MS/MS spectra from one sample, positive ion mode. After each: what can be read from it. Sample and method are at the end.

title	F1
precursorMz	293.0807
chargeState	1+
62.8966 | 7%
153.9059 | 8%
168.1017 | 8%
235.0757 | 19% = C16H11O2+ loss of C2H2O2
249.7977 | 7%
257.0813 | 15%
263.0701 | 20% = C17H11O3+ loss of CH2O
265.0865 | 15% = C17H13O3+ loss of CO
278.0576 | 17% = C17H10O4+•
293.0810 | 100% = precursor
Result: The ion is C18H13O4+. Elutes at 197 s.

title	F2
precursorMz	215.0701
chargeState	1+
55.0187 | 9% = C3H3O+
128.0620 | 5%
129.0701 | 48% = C10H9+ loss of C3H2O3
139.0545 | 2%
156.0569 | 2%
157.0649 | 85% = C11H9O+ loss of C2H2O2
159.0439 | 3%
167.0488 | 4%
172.0518 | 3%
173.0599 | 10% = C11H9O2+ loss of C2H2O
185.0598 | 95% = C12H9O2+ loss of CH2O
186.0676 | 34% = C12H10O2+•
187.0754 | 51% = C12H11O2+ loss of CO
197.0598 | 22% = C13H9O2+ loss of H2O
215.0703 | 100% = precursor
Result: The ion is C13H11O3+. Elutes at 197 s.

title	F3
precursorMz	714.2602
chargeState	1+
69.0342 | 4% = C4H5O+
81.0341 | 6% = C5H5O+
85.0290 | 38% = C4H5O2+
97.0289 | 11% = C5H5O2+
99.0446 | 2%
109.0287 | 4%
127.0391 | 12% = C6H7O3+
135.0441 | 100% = C8H7O2+
145.0495 | 16% = C6H9O4+
157.0649 | 3%
163.0599 | 2%
173.0597 | 26% = C11H9O2+
185.0598 | 8% = C12H9O2+
187.0754 | 6% = C12H11O2+
203.0703 | 35% = C12H11O3+
215.0702 | 17% = C13H11O3+
233.0808 | 33% = C13H13O4+
Result: C32H44NO17+; most likely C32H40O17 as [M+NH4]+. No structure assigned. Elutes at 197 s.
Ranked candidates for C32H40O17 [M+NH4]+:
Sesamolinol 4'-O-b-glucosyl (1->6)-O-b-glucoside, COc1cc(OC2OCC3C(c4ccc5c(c4)OCO5)OCC23)ccc1OC1OC(COC2OC(CO)C(O)C(O)C2O)C(O)C(O)C1O 0.18
something else 0.82

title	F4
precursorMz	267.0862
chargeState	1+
61.0292 | 3%
97.0289 | 10% = C5H5O2+
103.0395 | 4% = C4H7O3+
147.0441 | 14% = C9H7O2+
153.0547 | 62% = C8H9O3+
165.0546 | 3%
175.0391 | 5% = C10H7O3+ loss of C3H8O3
177.0548 | 100% = C10H9O3+ loss of C3H6O3
179.0706 | 7% = C10H11O3+ loss of C3H4O3
189.0545 | 6% = C11H9O3+ loss of C2H6O3
192.0418 | 8%
203.0709 | 9% = C12H11O3+ loss of CH2O2 + H2O
205.0499 | 11% = C11H9O4+ loss of C2H6O2
207.0649 | 17% = C11H11O4+ loss of C2H4O2
231.0648 | 13% = C13H11O4+ loss of 2 H2O
237.0766 | 5% = C12H13O5+ loss of CH2O
249.0765 | 6% = C13H13O5+ loss of H2O
267.0868 | 21% = precursor
Result: The ion is C13H15O6+. Elutes at 199 s.

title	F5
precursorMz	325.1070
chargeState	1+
85.0290 | 11% = C4H5O2+
137.0596 | 13% = C8H9O2+
139.0391 | 36% = C7H7O3+
186.0313 | 9%
187.0757 | 26% = C12H11O2+
201.0544 | 30% = C12H9O3+
205.0650 | 15% = C15H9O+
233.0594 | 17% = C16H9O2+ loss of C3H8O3
235.0756 | 20% = C16H11O2+ loss of C3H6O3
237.0911 | 18% = C16H13O2+ loss of C3H4O3
250.0621 | 16% = C16H10O3+•
263.0703 | 15% = C17H11O3+ loss of C2H6O2
265.0864 | 41% = C17H13O3+ loss of C2H4O2
278.0574 | 28% = C17H10O4+•
292.0732 | 30% = C18H12O4+•
293.0809 | 100% = C18H13O4+ loss of CH4O
307.0962 | 80% = C19H15O4+ loss of H2O
325.1071 | 73% = precursor
Result: The ion is C19H17O5+. Elutes at 201 s.

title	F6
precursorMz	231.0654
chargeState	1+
81.0340 | 4% = C5H5O+
84.9601 | 3%
115.0548 | 3% = C9H7+
117.0707 | 3% = C9H9+
129.0704 | 3% = C10H9+
131.0492 | 3% = C9H7O+
145.0649 | 14% = C10H9O+ loss of C3H2O3
147.0443 | 3% = C9H7O2+ loss of C4H4O2
155.0490 | 4% = C11H7O+ loss of C2H4O3
157.0650 | 5% = C11H9O+ loss of C2H2O3
161.0595 | 5% = C10H9O2+ loss of C3H2O2
173.0600 | 18% = C11H9O2+ loss of C2H2O2
185.0592 | 6% = C12H9O2+ loss of CH2O2
189.0548 | 9% = C11H9O3+ loss of C2H2O
201.0544 | 19% = C12H9O3+ loss of CH2O
203.0705 | 12% = C12H11O3+ loss of CO
213.0542 | 4% = C13H9O3+ loss of H2O
231.0654 | 100% = precursor
Result: The ion is C13H11O4+. Elutes at 202 s.

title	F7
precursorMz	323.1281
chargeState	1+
203.0856 | 7% = C16H11+
231.0806 | 20% = C17H11O+ loss of C3H8O3
241.0860 | 10% = C15H13O3+ loss of C5H6O
248.0833 | 13% = C17H12O2+•
259.0753 | 12% = C18H11O2+ loss of C2H8O2
263.1065 | 30% = C18H15O2+ loss of C2H4O2
265.0862 | 4% = C17H13O3+ loss of C3H6O
269.0811 | 8% = C16H13O4+ loss of C4H6
276.0781 | 17% = C18H12O3+•
277.0872 | 7% = C18H13O3+ loss of C2H6O
291.1014 | 72% = C19H15O3+ loss of CH4O
292.1094 | 13% = C19H16O3+•
293.0811 | 12% = C18H13O4+ loss of C2H6
294.0882 | 4%
295.0969 | 4% = C18H15O4+ loss of C2H4
305.1172 | 11% = C20H17O3+ loss of H2O
308.1041 | 15% = C19H16O4+•
323.1276 | 100% = precursor
Result: The ion is C20H19O4+. Elutes at 208 s.

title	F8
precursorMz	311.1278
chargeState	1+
85.9942 | 6%
109.0649 | 9% = C7H9O+
137.0598 | 86% = C8H9O2+
184.9677 | 5%
187.0749 | 34% = C12H11O2+
188.0840 | 8%
219.0802 | 26% = C16H11O+ loss of C3H8O3
233.0972 | 7% = C17H13O+ loss of C2H6O3
247.0755 | 42% = C17H11O2+ loss of C2H8O2
248.0844 | 7%
251.1063 | 33% = C17H15O2+ loss of C2H4O2
261.0910 | 20% = C18H13O2+ loss of CH6O2
264.0780 | 17% = C17H12O3+•
279.1020 | 82% = C18H15O3+ loss of CH4O
280.1097 | 8%
281.0827 | 7% = C17H13O4+ loss of C2H6
296.1040 | 33% = C18H16O4+•
311.1268 | 100% = precursor
Result: The ion is C19H19O4+. Elutes at 208 s.

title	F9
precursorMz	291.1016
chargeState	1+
77.0806 | 6%
89.0068 | 5%
104.0510 | 6%
203.0859 | 11% = C16H11+ loss of C3H4O3
231.0811 | 17% = C17H11O+ loss of C2H4O2
259.0759 | 16% = C18H11O2+ loss of CH4O
263.1063 | 17% = C18H15O2+ loss of CO
276.0785 | 13% = C18H12O3+•
291.1012 | 100% = precursor
Result: Best ion formula, uncertain: C19H15O3+. Elutes at 208 s.

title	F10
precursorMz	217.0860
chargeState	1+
55.0188 | 4%
129.0700 | 47% = C10H9+ loss of C3H4O3
131.0861 | 4% = C10H11+ loss of C3H2O3
156.0571 | 4%
157.0649 | 57% = C11H9O+ loss of C2H4O2
158.0301 | 3%
158.0731 | 4%
171.0807 | 5%
173.0595 | 4%
174.0676 | 29% = C11H10O2+•
175.0756 | 8% = C11H11O2+ loss of C2H2O
176.0286 | 3%
185.0598 | 21% = C12H9O2+ loss of CH4O
187.0753 | 57% = C12H11O2+ loss of CH2O
189.0910 | 48% = C12H13O2+ loss of CO
199.0766 | 9%
202.0637 | 8% = C12H10O3+•
217.0863 | 100% = precursor
Result: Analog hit: 3-Phenoxyphenol | Oc1cccc(Oc2ccccc2)c1 | [M+H]+ | delta +30.0106 | +CH2O. 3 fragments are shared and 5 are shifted. So [M+H]+ of C13H12O3. The formula is firmer than the structure. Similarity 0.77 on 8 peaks. Elutes at 209 s.

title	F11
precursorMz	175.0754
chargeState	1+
115.0546 | 10% = C9H7+ loss of C2H4O2
117.0703 | 3% = C9H9+ loss of C2H2O2
129.0700 | 1%
132.0571 | 1%
133.9272 | 1%
143.0493 | 5% = C10H7O+ loss of CH4O
144.0573 | 4% = C10H8O+•
145.0649 | 1%
147.0807 | 3% = C10H11O+ loss of CO
151.9382 | 2%
160.0520 | 32% = C10H8O2+•
175.0755 | 100% = precursor
Result: The ion is C11H11O2+. Elutes at 211 s.
Ranked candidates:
Dehydrozingerone, COc1cc(C=CC(C)=O)ccc1O as [M+H-H2O]+ 0.27
8-Methoxynaphthalene-1-ol, COc1cccc2cccc(O)c12 as [M+H]+ 0.06
something else 0.67

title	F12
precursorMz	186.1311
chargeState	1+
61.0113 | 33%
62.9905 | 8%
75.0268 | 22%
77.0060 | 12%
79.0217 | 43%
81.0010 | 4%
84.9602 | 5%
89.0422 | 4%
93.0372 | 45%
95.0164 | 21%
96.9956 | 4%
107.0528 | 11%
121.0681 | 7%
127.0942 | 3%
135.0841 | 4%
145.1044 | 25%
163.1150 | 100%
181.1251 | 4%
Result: No annotation. Elutes at 211 s.

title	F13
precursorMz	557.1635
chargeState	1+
162.0285 | 15% = C7H7NaO3+•
185.0427 | 6% = C6H10NaO5+
325.0894 | 89% = C13H18NaO8+
557.1631 | 100% = precursor
Result: C26H30NaO12+; most likely C26H30O12 as [M+Na]+. No structure assigned. Elutes at 212 s.
Ranked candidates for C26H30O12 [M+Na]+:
COc1cc(OC2OCC3C(c4ccc5c(c4)OCO5)OCC23)ccc1OC1OC(CO)C(O)C(O)C1O 0.14
something else 0.86

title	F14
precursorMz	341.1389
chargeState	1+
137.0598 | 100% = C8H9O2+
175.0761 | 27% = C11H11O2+
187.0755 | 47% = C12H11O2+
189.0918 | 26% = C12H13O2+
211.0760 | 15% = C14H11O2+
217.0874 | 24% = C13H13O3+
231.0813 | 17% = C17H11O+
239.0709 | 32% = C15H11O3+
259.0773 | 13%
263.1064 | 29% = C18H15O2+ loss of C2H6O3
270.0902 | 18% = C16H14O4+•
271.0970 | 60% = C16H15O4+ loss of C4H6O
276.0788 | 15% = C18H12O3+•
279.1015 | 12% = C18H15O3+ loss of C2H6O2
291.1017 | 89% = C19H15O3+ loss of CH6O2
311.1296 | 18% = C19H19O4+ loss of CH2O
323.1271 | 55%
341.1362 | 30% = precursor
Result: The ion is C20H21O5+. Elutes at 218 s.

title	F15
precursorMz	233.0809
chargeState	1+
81.0340 | 7% = C5H5O+
115.0550 | 5% = C9H7+
117.0697 | 5% = C9H9+
129.0700 | 13% = C10H9+
135.0443 | 88% = C8H7O2+ loss of C5H6O2
143.0493 | 13% = C10H7O+ loss of C3H6O3
145.0649 | 10% = C10H9O+ loss of C3H4O3
157.0648 | 32% = C11H9O+ loss of C2H4O3
161.0596 | 5% = C10H9O2+ loss of C3H4O2
173.0599 | 100% = C11H9O2+ loss of C2H4O2
175.0752 | 11% = C11H11O2+ loss of C2H2O2
185.0598 | 37% = C12H9O2+ loss of CH4O2
186.0678 | 6%
187.0752 | 28% = C12H11O2+ loss of CH2O2
197.0602 | 4% = C13H9O2+ loss of 2 H2O
203.0702 | 11% = C12H11O3+ loss of CH2O
215.0702 | 22% = C13H11O3+ loss of H2O
233.0813 | 37% = precursor
Result: The ion is C13H13O4+. Class: Benzodioxoles. Elutes at 221 s.
Ranked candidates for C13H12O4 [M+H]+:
5-(1,3-benzodioxol-5-yl)-3-methylpenta-2,4-dienoic acid, CC(C=Cc1ccc2c(c1)OCO2)=CC(=O)O 0.15
O=C1CCC(C=Cc2ccc3c(c2)OCO3)O1 (in silico) 0.07
O=C1CC2Cc3cc4c(cc3CC2O1)OCO4 0.05
something else 0.73

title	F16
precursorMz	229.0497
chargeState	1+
54.9113 | 4%
67.0551 | 12%
77.0802 | 5%
77.0840 | 5%
95.0433 | 4%
109.1015 | 18%
115.0547 | 26% = C9H7+
143.0494 | 36% = C10H7O+ loss of C3H2O3
148.8939 | 6%
159.0438 | 4% = C10H7O2+ loss of C3H2O2
171.0440 | 36% = C11H7O2+ loss of C2H2O2
173.0594 | 24% = C11H9O2+ loss of C2O2
196.1365 | 5%
199.0390 | 9% = C12H7O3+ loss of CH2O
201.0549 | 100% = C12H9O3+ loss of CO
229.0495 | 83% = precursor
Result: The ion is C13H9O4+. Elutes at 222 s.

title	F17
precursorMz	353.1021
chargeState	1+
135.0442 | 14% = C8H7O2+
137.0235 | 28%
151.0391 | 57% = C8H7O3+
173.0597 | 8% = C11H9O2+
185.0599 | 100% = C12H9O2+
186.0677 | 14%
187.0755 | 13% = C12H11O2+
215.0699 | 6% = C13H11O3+
235.0756 | 8% = C16H11O2+
247.0753 | 11% = C17H11O2+
263.0707 | 7% = C17H11O3+ loss of C3H6O3
275.0708 | 6% = C18H11O3+ loss of C2H6O3
277.0857 | 17% = C18H13O3+ loss of C2H4O3
293.0810 | 24% = C18H13O4+ loss of C2H4O2
305.0809 | 34% = C19H13O4+ loss of CH4O2
323.0916 | 11% = C19H15O5+ loss of CH2O
335.0916 | 33% = C20H15O5+ loss of H2O
353.1021 | 11% = precursor
Result: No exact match. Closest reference: Sesamin, c1cc2c(cc1C1OCC3C(c4ccc5c(c4)OCO5)OCC13)OCO2 ([M+H-H2O]+ 337.1071), shifted by +15.9949 (+O). (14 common, 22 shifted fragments) Ion formula C20H17O6+. Probably an extra oxygen (hydroxylated or oxidized form); the site is not known. The scaffold is a hypothesis. Elutes at 222 s.

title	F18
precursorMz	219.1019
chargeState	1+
129.0701 | 9% = C10H9+ loss of C3H6O3
131.0856 | 18% = C10H11+ loss of C3H4O3
141.0698 | 10% = C11H9+ loss of C2H6O3
157.0652 | 15% = C11H9O+ loss of C2H6O2
158.0733 | 4%
159.0438 | 3%
159.0805 | 25% = C11H11O+ loss of C2H4O2
161.0594 | 5% = C10H9O2+ loss of C3H6O
161.0962 | 3%
169.0649 | 8% = C12H9O+ loss of CH6O2
170.0721 | 3%
174.0676 | 40% = C11H10O2+•
175.0753 | 8% = C11H11O2+ loss of C2H4O
186.0678 | 10% = C12H10O2+•
189.0912 | 100% = C12H13O2+ loss of CH2O
191.1066 | 10% = C12H15O2+ loss of CO
201.0911 | 37% = C13H13O2+ loss of H2O
219.1017 | 95% = precursor
Result: The ion is C13H15O3+. Elutes at 224 s.

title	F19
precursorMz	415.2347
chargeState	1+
58.0659 | 100% = C3H8N+
86.0969 | 8% = C5H12N+
132.0809 | 10% = C9H10N+
146.0964 | 3% = C10H12N+
171.1493 | 26% = C9H19N2O+
188.0706 | 4% = C11H10NO2+
189.1024 | 18% = C11H13N2O+
199.1439 | 11% = C10H19N2O2+
217.0972 | 16% = C12H13N2O2+
238.1548 | 10% = C12H20N3O2+
256.1807 | 14% = C16H22N3+
284.1765 | 3% = C17H22N3O+
302.1494 | 11%
312.1705 | 37% = C18H22N3O2+
327.1703 | 3% = C19H23N2O3+ loss of C3H8N2O
330.1811 | 11% = C18H24N3O3+ loss of C4H7NO
358.2123 | 12% = C20H28N3O3+ loss of C2H3NO
415.2339 | 12% = precursor
Result: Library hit: Tentoxin; C22H30N4O4; [M+H]+; CC(C)CC1NC(=O)C(C)N(C)C(=O)CNC(=O)C(=Cc2ccccc2)N(C)C1=O. Regioisomers cannot be ruled out by MS2. Elutes at 228 s.

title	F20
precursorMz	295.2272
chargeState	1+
55.0188 | 19% = C3H3O+
67.0549 | 34% = C5H7+
79.0550 | 23% = C6H7+
81.0706 | 38% = C6H9+
83.0863 | 22% = C6H11+
93.0703 | 35% = C7H9+
95.0864 | 29% = C7H11+
107.0863 | 28% = C8H11+
109.1020 | 22% = C8H13+
111.0808 | 40% = C7H11O+
121.1016 | 17% = C9H13+
133.1021 | 19% = C10H13+
139.1125 | 17% = C9H15O+
147.1176 | 20% = C11H15+
151.1127 | 23% = C10H15O+
165.1278 | 15% = C11H17O+
277.2164 | 100% = C18H29O2+ loss of H2O
295.2270 | 70% = precursor
Result: The ion is C18H31O3+. Elutes at 228 s.

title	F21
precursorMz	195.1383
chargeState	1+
67.0550 | 42% = C5H7+
69.0706 | 16% = C5H9+
79.0547 | 33% = C6H7+
81.0343 | 17% = C5H5O+
81.0706 | 100% = C6H9+
91.0547 | 29% = C7H7+
93.0703 | 73% = C7H9+
95.0860 | 46% = C7H11+
107.0860 | 31% = C8H11+ loss of C4H8O2
117.0702 | 29% = C9H9+ loss of C3H10O2
131.0859 | 18% = C10H11+ loss of C2H8O2
133.1013 | 38% = C10H13+ loss of C2H6O2
135.1169 | 78% = C10H15+ loss of C2H4O2
136.0479 | 17%
149.1325 | 44% = C11H17+ loss of CH2O2
159.1169 | 35% = C12H15+ loss of 2 H2O
177.1274 | 31% = C12H17O+ loss of H2O
195.1383 | 83% = precursor
Result: The ion is C12H19O2+. Elutes at 229 s.

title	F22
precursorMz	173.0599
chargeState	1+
67.0550 | 14%
81.0704 | 2%
83.0862 | 2%
90.9037 | 2%
109.1015 | 16%
115.0546 | 62% = C9H7+ loss of C2H2O2
117.0703 | 5% = C9H9+ loss of C2O2
131.9298 | 2%
143.0493 | 61% = C10H7O+ loss of CH2O
145.0650 | 2%
149.9406 | 6%
150.0143 | 2%
161.0598 | 6%
173.0599 | 100% = precursor
Result: The ion is C11H9O2+. Elutes at 230 s.

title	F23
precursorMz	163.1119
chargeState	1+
77.0793 | 2%
79.0550 | 3%
84.9604 | 4%
93.0705 | 2%
105.0340 | 39% = C7H5O+ loss of C4H10
107.0496 | 100% = C7H7O+ loss of C4H8
107.0862 | 4%
116.9669 | 3%
131.0500 | 3%
135.0457 | 2%
135.0806 | 60% = C9H11O+ loss of C2H4
139.9828 | 6%
140.0305 | 2%
163.1124 | 35% = precursor
Result: The ion is C11H15O+. Elutes at 232 s.

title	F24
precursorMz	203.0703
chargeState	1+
81.0339 | 7% = C5H5O+
85.8684 | 4%
115.0546 | 16% = C9H7+ loss of C3H4O3
135.0442 | 100% = C8H7O2+ loss of C4H4O
143.0494 | 17% = C10H7O+ loss of C2H4O2
145.0648 | 16% = C10H9O+ loss of C2H2O2
147.1168 | 8%
157.1023 | 5%
160.0518 | 6%
171.0442 | 4% = C11H7O2+ loss of CH4O
173.0599 | 31% = C11H9O2+ loss of CH2O
175.0758 | 17% = C11H11O2+ loss of CO
185.0596 | 14% = C12H9O2+ loss of H2O
188.0468 | 15% = C11H8O3+•
203.0705 | 74% = precursor
Result: The ion is C12H11O3+. Class: Benzodioxoles. Elutes at 234 s.

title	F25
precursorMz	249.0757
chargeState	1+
111.0445 | 24% = C6H7O2+
115.0544 | 5% = C9H7+
139.0391 | 46% = C7H7O3+
147.0441 | 13% = C9H7O2+
161.0601 | 12% = C10H9O2+ loss of C3H4O3
167.0342 | 14% = C8H7O4+ loss of C5H6O
171.0445 | 14% = C11H7O2+ loss of C2H6O3
177.0546 | 13% = C10H9O3+ loss of C3H4O2
179.0704 | 9% = C10H11O3+ loss of C3H2O2
189.0549 | 13% = C11H9O3+ loss of C2H4O2
191.0700 | 10% = C11H11O3+ loss of C2H2O2
199.0393 | 18% = C12H7O3+ loss of CH6O2
203.0706 | 15% = C12H11O3+ loss of CH2O2
207.0642 | 5%
217.0495 | 23% = C12H9O4+ loss of CH4O
221.0799 | 5%
231.0652 | 14% = C13H11O4+ loss of H2O
249.0758 | 100% = precursor
Result: C13H13O5+; most likely C13H12O5 as [M+H]+. No structure assigned. Elutes at 234 s.

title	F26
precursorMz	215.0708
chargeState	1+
55.0186 | 13% = C3H3O+
69.0741 | 3%
84.9600 | 7%
128.0626 | 7%
129.0702 | 47% = C10H9+ loss of C3H2O3
157.0648 | 91% = C11H9O+ loss of C2H2O2
158.9280 | 4%
173.0596 | 11% = C11H9O2+ loss of C2H2O
185.0598 | 64% = C12H9O2+ loss of CH2O
186.0677 | 37% = C12H10O2+•
187.0756 | 57% = C12H11O2+ loss of CO
197.0601 | 16% = C13H9O2+ loss of H2O
215.0702 | 100% = precursor
Result: The ion is C13H11O3+. Elutes at 235 s.

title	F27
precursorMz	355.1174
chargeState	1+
135.0441 | 59% = C8H7O2+
139.0392 | 56% = C7H7O3+
153.0548 | 74% = C8H9O3+
185.0598 | 100% = C12H9O2+
187.0755 | 52% = C12H11O2+
191.0708 | 19% = C11H11O3+
235.0752 | 29% = C16H11O2+
247.0755 | 31% = C17H11O2+
253.0492 | 40% = C15H9O4+
275.0703 | 27% = C18H11O3+ loss of C2H8O3
277.0866 | 30% = C18H13O3+ loss of C2H6O3
278.0582 | 21% = C17H10O4+•
285.0773 | 20% = C16H13O5+ loss of C4H6O
293.0807 | 65% = C18H13O4+ loss of C2H6O2
305.0806 | 82% = C19H13O4+ loss of CH6O2
325.1070 | 24% = C19H17O5+ loss of CH2O
337.1067 | 74% = C20H17O5+ loss of H2O
355.1177 | 24% = precursor
Result: The ion is C20H19O6+. Elutes at 235 s.

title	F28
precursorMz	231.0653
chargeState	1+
69.0340 | 3%
77.0894 | 3%
91.0546 | 5% = C7H7+
115.0544 | 37% = C9H7+
117.0703 | 3%
143.0492 | 38% = C10H7O+ loss of C3H4O3
147.0800 | 6% = C10H11O+ loss of C3O3
160.0518 | 11% = C10H8O2+•
161.0597 | 6% = C10H9O2+ loss of C3H2O2
171.0441 | 29% = C11H7O2+ loss of C2H4O2
175.0756 | 28% = C11H11O2+ loss of C2O2
177.0549 | 2%
188.0471 | 10% = C11H8O3+•
192.9106 | 2%
199.0395 | 9% = C12H7O3+ loss of CH4O
203.0704 | 100% = C12H11O3+ loss of CO
231.0652 | 81% = precursor
Result: The ion is C13H11O4+. Elutes at 237 s.

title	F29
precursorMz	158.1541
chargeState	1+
55.9352 | 1%
57.0707 | 11% = C4H9+
97.0080 | 1%
102.0918 | 37% = C5H12NO+ loss of C4H8
106.9923 | 1%
116.1072 | 1%
117.9598 | 1%
125.0025 | 2%
128.9507 | 1%
158.1541 | 100% = precursor
Result: C9H20NO+; most likely C9H19NO as [M+H]+. No structure assigned. Elutes at 241 s.

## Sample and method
Organism listed for the study: Homo sapiens
Acquired on: Q Exactive
Study design: Pilot study of an anti-inflammatory diet in patients with active rheumatoid arthritis. Plasma and fecal samples were collected from each patient at three time points (T1, T2, T3) during the diet. Food items and blanks were also run.
Method: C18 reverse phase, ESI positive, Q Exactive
Extract: methanol-water (1:1)
Project: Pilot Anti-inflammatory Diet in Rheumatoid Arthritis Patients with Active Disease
Tags: rheumatoid arthritis, diet
